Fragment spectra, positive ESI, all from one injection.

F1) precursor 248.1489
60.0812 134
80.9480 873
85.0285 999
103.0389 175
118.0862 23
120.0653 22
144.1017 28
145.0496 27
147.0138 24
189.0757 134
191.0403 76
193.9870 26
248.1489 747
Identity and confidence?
Fragments are those of a acylcarnitine. Mass fits CAR 4:0;O, C11H21NO5, as [M+H]+. Only the carbons, unsaturation and extra oxygens of the chain are known. It comes off at 21 s.
Peak assignments: m/z 60.0812 C3H10N+ loss of C8H12O5 | m/z 85.0285 C4H5O2+ loss of C7H17NO3 | m/z 103.0389 C4H7O3+ loss of C7H15NO2 | m/z 189.0757 C8H13O5+ loss of C3H9N | m/z 248.1489 C11H22NO5+ (precursor)

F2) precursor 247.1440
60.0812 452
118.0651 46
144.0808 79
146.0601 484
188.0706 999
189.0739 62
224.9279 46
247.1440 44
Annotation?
Level 2: Hypaphorine | C14H18N2O2 | [M+H]+ | C[N+](C)(C)C(Cc1c[nH]c2ccccc12)C(=O)[O-] No standard was run, so an isomer is possible. Class: Organic acids and derivatives / Carboxylic acids and derivatives. It comes off at 85 s.
Peak assignments: m/z 60.0812 C3H10N+ protonated trimethylamine | m/z 118.0651 C8H8N+ loss of C6H11NO2 | m/z 144.0808 C10H10N+ loss of C4H9NO2 | m/z 146.0601 C9H8NO+ loss of C5H11NO | m/z 188.0706 C11H10NO2+ loss of C3H9N | m/z 247.1440 C14H19N2O2+ (precursor)

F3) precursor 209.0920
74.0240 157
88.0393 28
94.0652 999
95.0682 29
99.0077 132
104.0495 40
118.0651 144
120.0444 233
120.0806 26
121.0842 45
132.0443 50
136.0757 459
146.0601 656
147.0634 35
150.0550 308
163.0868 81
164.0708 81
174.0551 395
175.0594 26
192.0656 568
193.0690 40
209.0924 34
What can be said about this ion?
[M+H]+ of Kynurenine (C10H12N2O3); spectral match. Nc1ccccc1C(=O)CC(N)C(=O)O Regioisomers cannot be ruled out by MS2. It comes off at 31 s.
Peak assignments: m/z 74.0240 C2H4NO2+ loss of C8H9NO | m/z 88.0393 C3H6NO2+ loss of C7H7NO | m/z 94.0652 C6H8N+ loss of C4H5NO3 | m/z 99.0077 C4H3O3+ loss of C6H10N2 | m/z 104.0495 C7H6N+ loss of C3H7NO3 | m/z 118.0651 C8H8N+ loss of C2H5NO3 | m/z 120.0444 C7H6NO+ loss of C3H7NO2 | m/z 132.0443 C8H6NO+ loss of C2H7NO2 | m/z 136.0757 C8H10NO+ loss of C2H3NO2 | m/z 146.0601 C9H8NO+ loss of CH5NO2 | m/z 150.0550 C8H8NO2+ loss of C2H5NO | m/z 163.0868 C9H11N2O+ loss of CH2O2 | m/z 164.0708 C9H10NO2+ loss of CH3NO | m/z 174.0551 C10H8NO2+ loss of H2O + NH3 | m/z 192.0656 C10H10NO3+ loss of NH3 | m/z 209.0924 C10H13N2O3+ (precursor)

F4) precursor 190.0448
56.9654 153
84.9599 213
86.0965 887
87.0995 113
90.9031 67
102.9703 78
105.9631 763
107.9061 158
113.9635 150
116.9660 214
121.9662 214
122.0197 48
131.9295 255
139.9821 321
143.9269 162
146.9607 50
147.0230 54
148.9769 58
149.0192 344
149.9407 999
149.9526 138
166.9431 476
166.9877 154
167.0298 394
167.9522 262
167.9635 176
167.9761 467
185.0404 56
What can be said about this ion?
Not annotated. It comes off at 27 s.

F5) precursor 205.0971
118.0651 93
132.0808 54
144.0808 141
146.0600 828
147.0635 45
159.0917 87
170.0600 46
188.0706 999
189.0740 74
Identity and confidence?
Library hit: Tryptophan; C11H12N2O2; [M+H]+; NC(Cc1c[nH]c2ccccc12)C(=O)O. Could also be O=C(O)CNCc1c[nH]c2ccccc12. Compound class: Indoles and derivatives. It comes off at 57 s.
Peak assignments: m/z 118.0651 C8H8N+ loss of C3H5NO2 | m/z 132.0808 C9H10N+ loss of C2H3NO2 | m/z 144.0808 C10H10N+ loss of CH3NO2 | m/z 146.0600 C9H8NO+ loss of C2H5NO | m/z 159.0917 C10H11N2+ loss of CH2O2 | m/z 170.0600 C11H8NO+ loss of H2O + NH3 | m/z 188.0706 C11H10NO2+ loss of NH3

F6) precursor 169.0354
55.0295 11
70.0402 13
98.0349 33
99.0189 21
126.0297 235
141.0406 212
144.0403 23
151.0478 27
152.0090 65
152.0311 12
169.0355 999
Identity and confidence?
Neutral formula C5H4N4O3 ([M+H]+); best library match Uric acid, SMILES c1(=O)[nH]c(=O)c2[nH]c(=O)[nH]c2[nH]1. No standard was run, so an isomer is possible. It comes off at 19 s.
Peak assignments: m/z 98.0349 C3H4N3O+ loss of C2HNO2 | m/z 99.0189 C3H3N2O2+ loss of C2H2N2O | m/z 126.0297 C4H4N3O2+ loss of HNCO | m/z 141.0406 C4H5N4O2+ loss of CO | m/z 169.0355 C5H5N4O3+ (precursor)

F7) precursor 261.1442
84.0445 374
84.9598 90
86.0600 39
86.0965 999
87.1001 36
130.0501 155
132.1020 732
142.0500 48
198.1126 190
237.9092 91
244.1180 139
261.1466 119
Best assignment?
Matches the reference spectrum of gamma-Glutamylleucine. Formula C11H20N2O5, ion [M+H]+, structure C(N)(CCC(=O)NC(CC(C)C)C(=O)O)C(=O)O. Stereochemistry is not determined. It comes off at 70 s.
Peak assignments: m/z 84.0445 C4H6NO+ loss of C7H15NO4 | m/z 86.0600 C4H8NO+ loss of C7H13NO4 | m/z 86.0965 C5H12N+ loss of C6H9NO5 | m/z 130.0501 C5H8NO3+ loss of C6H13NO2 | m/z 132.1020 C6H14NO2+ loss of C5H7NO3 | m/z 142.0500 C6H8NO3+ loss of C5H13NO2 | m/z 198.1126 C10H16NO3+ loss of CH5NO2 | m/z 244.1180 C11H18NO5+ loss of NH3 | m/z 261.1466 C11H21N2O5+ (precursor)

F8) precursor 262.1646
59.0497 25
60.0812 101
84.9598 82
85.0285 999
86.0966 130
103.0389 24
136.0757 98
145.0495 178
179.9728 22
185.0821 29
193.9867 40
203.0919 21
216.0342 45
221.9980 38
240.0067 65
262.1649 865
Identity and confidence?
Level 3: CAR 5:0;O | C12H23NO5 | [M+H]+. The places of the oxygens and of any double bond are not determined. It comes off at 26 s.
Peak assignments: m/z 60.0812 C3H10N+ | m/z 85.0285 C4H5O2+ loss of C8H19NO3 | m/z 86.0966 C5H12N+ loss of C7H12O5 | m/z 136.0757 C8H10NO+ loss of C4H14O4 | m/z 145.0495 C6H9O4+ loss of C6H15NO | m/z 262.1649 C12H24NO5+ (precursor)

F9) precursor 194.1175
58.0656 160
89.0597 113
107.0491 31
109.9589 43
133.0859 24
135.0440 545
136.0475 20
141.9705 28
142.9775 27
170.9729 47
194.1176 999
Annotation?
Composition C11H16NO2+; not identified further. Confidence 0.99. It comes off at 37 s.
Peak assignments: m/z 58.0656 C3H8N+ loss of C8H8O2 | m/z 107.0491 C7H7O+ loss of C4H9NO | m/z 135.0440 C8H7O2+ loss of C3H9N | m/z 194.1176 C11H16NO2+ (precursor)
Possible structures for C11H16NO2 [M]+ (probability): 0.15 (4-carboxyphenyl)methyl-trimethylazanium, C[N+](C)(C)Cc1ccc(C(=O)O)cc1 | 0.07 C[N+](C)(C)CC(=O)c1ccc(O)cc1 (in silico) | 0.78 not listed

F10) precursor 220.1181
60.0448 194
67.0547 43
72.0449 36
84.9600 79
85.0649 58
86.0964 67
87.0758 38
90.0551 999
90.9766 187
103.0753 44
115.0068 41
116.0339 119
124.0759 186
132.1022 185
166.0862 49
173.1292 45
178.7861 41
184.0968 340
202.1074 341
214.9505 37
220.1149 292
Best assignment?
Formula C9H17NO5, ion [M+H]+. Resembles pantothenic acid (CC(C)(CO)C(O)C(=O)NCCC(=O)O) but not peak for peak; possibly an isomer. Class: Organic oxygen compounds / Organooxygen compounds. It comes off at 37 s.
Peak assignments: m/z 72.0449 C3H6NO+ loss of C6H12O4 | m/z 85.0649 C5H9O+ loss of C4H9NO4 | m/z 90.0551 C3H8NO2+ loss of C6H10O3 | m/z 103.0753 C5H11O2+ loss of C4H7NO3 | m/z 116.0339 C4H6NO3+ loss of C5H12O2 | m/z 124.0759 C7H10NO+ loss of C2H8O4 | m/z 166.0862 C9H12NO2+ loss of 3 H2O | m/z 184.0968 C9H14NO3+ loss of 2 H2O | m/z 202.1074 C9H16NO4+ loss of H2O

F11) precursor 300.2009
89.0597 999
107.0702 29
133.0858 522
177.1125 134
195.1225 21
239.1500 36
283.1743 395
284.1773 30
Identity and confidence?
Hexaethylene glycol, OCCOCCOCCOCCOCCOCCO or a close isomer (C12H26O7, [M+NH4]+). Confidence 0.94. It comes off at 119 s.
Peak assignments: m/z 89.0597 C4H9O2+ | m/z 133.0858 C6H13O3+ loss of C6H17NO4 | m/z 283.1743 C12H27O7+ loss of NH3
Possible structures for C12H26O7 [M+NH4]+ (probability): 0.47 Hexaethylene glycol, OCCOCCOCCOCCOCCOCCO | 0.53 not listed

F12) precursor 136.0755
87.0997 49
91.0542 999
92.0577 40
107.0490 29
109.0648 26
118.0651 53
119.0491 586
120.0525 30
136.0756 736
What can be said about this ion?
Composition C8H10NO+; not identified further. Possibly formed in the source. Confidence 1.00. It comes off at 22 s.
Peak assignments: m/z 91.0542 C7H7+ loss of CH3NO | m/z 118.0651 C8H8N+ loss of H2O | m/z 119.0491 C8H7O+ loss of NH3 | m/z 136.0756 C8H10NO+ (precursor)

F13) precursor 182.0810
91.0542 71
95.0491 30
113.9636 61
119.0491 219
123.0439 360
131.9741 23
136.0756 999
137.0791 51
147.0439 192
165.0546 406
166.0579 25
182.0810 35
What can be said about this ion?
Level 2: Tyrosine | C9H11NO3 | [M+H]+ | NC(Cc1ccc(O)cc1)C(=O)O. Compound class: Carboxylic acids and derivatives. It comes off at 21 s.
Peak assignments: m/z 91.0542 C7H7+ loss of C2H5NO3 | m/z 95.0491 C6H7O+ loss of C3H5NO2 | m/z 119.0491 C8H7O+ loss of CH5NO2 | m/z 123.0439 C7H7O2+ loss of C2H5NO | m/z 136.0756 C8H10NO+ loss of CH2O2 | m/z 147.0439 C9H7O2+ loss of H2O + NH3 | m/z 165.0546 C9H9O3+ loss of NH3 | m/z 182.0810 C9H12NO3+ (precursor)

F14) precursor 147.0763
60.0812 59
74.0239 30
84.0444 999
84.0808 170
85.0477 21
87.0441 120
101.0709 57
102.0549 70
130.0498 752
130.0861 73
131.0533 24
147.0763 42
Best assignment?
Glutamine, C5H10N2O3, [M+H]+, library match (level 2). SMILES NC(=O)CCC(N)C(=O)O No standard was run, so an isomer is possible. It comes off at 17 s.
Peak assignments: m/z 84.0444 C4H6NO+ loss of CH5NO2 | m/z 101.0709 C4H9N2O+ loss of CH2O2 | m/z 102.0549 C4H8NO2+ loss of CH3NO | m/z 130.0498 C5H8NO3+ loss of NH3 | m/z 147.0763 C5H11N2O3+ (precursor)

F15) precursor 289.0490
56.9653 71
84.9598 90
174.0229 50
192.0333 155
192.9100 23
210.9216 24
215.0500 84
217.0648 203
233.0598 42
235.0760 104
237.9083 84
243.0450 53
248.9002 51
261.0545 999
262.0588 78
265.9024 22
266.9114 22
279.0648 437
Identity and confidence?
No confident match or formula. It comes off at 59 s.

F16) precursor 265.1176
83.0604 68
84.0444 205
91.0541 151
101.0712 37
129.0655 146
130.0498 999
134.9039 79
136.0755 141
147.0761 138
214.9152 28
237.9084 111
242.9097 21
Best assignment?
[M+H]+, C13H16N2O4, N=C(O)CCC(N=C(O)Cc1ccccc1)C(=O)O, Phenylacetylglutamine [level 2] No standard was run, so an isomer is possible. Compound class: Carboxylic acids and derivatives. It comes off at 115 s.
Peak assignments: m/z 83.0604 C4H7N2+ loss of C9H10O4 | m/z 84.0444 C4H6NO+ loss of C9H11NO3 | m/z 91.0541 C7H7+ benzyl/tropylium | m/z 101.0712 C4H9N2O+ loss of C9H8O3 | m/z 129.0655 C5H9N2O2+ loss of C8H8O2 | m/z 130.0498 C5H8NO3+ loss of C8H9NO | m/z 136.0755 C8H10NO+ loss of C5H7NO3 | m/z 147.0761 C5H11N2O3+ loss of C8H6O

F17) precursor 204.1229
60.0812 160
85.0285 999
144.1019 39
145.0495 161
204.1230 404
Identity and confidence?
Composition C9H18NO4+; not identified further. Class: Carboxylic acids and derivatives. Confidence 1.00. It comes off at 19 s.
Peak assignments: m/z 60.0812 C3H10N+ loss of C6H8O4 | m/z 85.0285 C4H5O2+ loss of C5H13NO2 | m/z 145.0495 C6H9O4+ loss of C3H9N | m/z 204.1230 C9H18NO4+ (precursor)

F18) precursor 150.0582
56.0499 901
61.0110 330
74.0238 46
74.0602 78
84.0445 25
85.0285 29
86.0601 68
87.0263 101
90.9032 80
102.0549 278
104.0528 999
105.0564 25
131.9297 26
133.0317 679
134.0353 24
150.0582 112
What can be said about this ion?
[M+H]+, C5H11NO2S, CSCCC(N)C(=O)O, Methionine [level 2] Regioisomers cannot be ruled out by MS2. Belongs to Organic acids and derivatives > Carboxylic acids and derivatives. It comes off at 20 s.
Peak assignments: m/z 56.0499 C3H6N+ loss of C2H6O2S | m/z 61.0110 C2H5S+ loss of C3H7NO2 | m/z 74.0238 C2H4NO2+ loss of C3H8S | m/z 74.0602 C3H8NO+ loss of C2H4OS | m/z 84.0445 C4H6NO+ loss of CH6OS | m/z 85.0285 C4H5O2+ loss of CH7NS | m/z 87.0263 C4H7S+ loss of CH5NO2 | m/z 102.0549 C4H8NO2+ loss of CH4S | m/z 104.0528 C4H10NS+ loss of CH2O2 | m/z 133.0317 C5H9O2S+ loss of NH3 | m/z 150.0582 C5H12NO2S+ (precursor)

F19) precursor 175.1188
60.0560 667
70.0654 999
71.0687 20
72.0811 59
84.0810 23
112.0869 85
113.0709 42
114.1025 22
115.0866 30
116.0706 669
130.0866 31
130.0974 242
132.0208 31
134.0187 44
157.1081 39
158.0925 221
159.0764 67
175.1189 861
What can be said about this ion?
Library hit: Arginine; C6H14N4O2; [M+H]+; N=C(N)NCCCC(N)C(=O)O. Isomers are not excluded. It comes off at 15 s.
Peak assignments: m/z 70.0654 C4H8N+ loss of C2H7N3O2 | m/z 72.0811 C4H10N+ loss of C2H5N3O2 | m/z 112.0869 C5H10N3+ loss of CH5NO2 | m/z 113.0709 C5H9N2O+ loss of CH6N2O | m/z 114.1025 C5H12N3+ loss of CH3NO2 | m/z 115.0866 C5H11N2O+ loss of CH4N2O | m/z 116.0706 C5H10NO2+ loss of CH5N3 | m/z 130.0974 C5H12N3O+ loss of CH3NO | m/z 157.1081 C6H13N4O+ loss of H2O | m/z 158.0925 C6H12N3O2+ loss of NH3 | m/z 175.1189 C6H15N4O2+ (precursor)

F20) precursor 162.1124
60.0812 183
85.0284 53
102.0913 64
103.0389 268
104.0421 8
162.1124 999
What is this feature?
Composition C7H16NO3+; not identified further. Confidence 1.00. It comes off at 17 s.
Peak assignments: m/z 60.0812 C3H10N+ loss of C4H6O3 | m/z 85.0284 C4H5O2+ loss of C3H11NO | m/z 102.0913 C5H12NO+ loss of C2H4O2 | m/z 103.0389 C4H7O3+ loss of C3H9N | m/z 162.1124 C7H16NO3+ (precursor)

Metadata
Organism: Homo sapiens
MS platform: Q Exactive
Study design: NIST SRM-1950 human plasma reference material was extracted with 80% ethanol and run on five different C18 UHPLC columns with a Q-Exactive. The design compares column chemistry and particle size across a serial dilution series.
Run details: extract: 80% ethanol; method: Kinetex 1.7 um C18; dose: dilution factor 5; material: serum (NIST SRM 1950)
Data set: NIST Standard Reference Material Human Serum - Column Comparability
Tags: GNPS, NIST, Serum, Chromatography
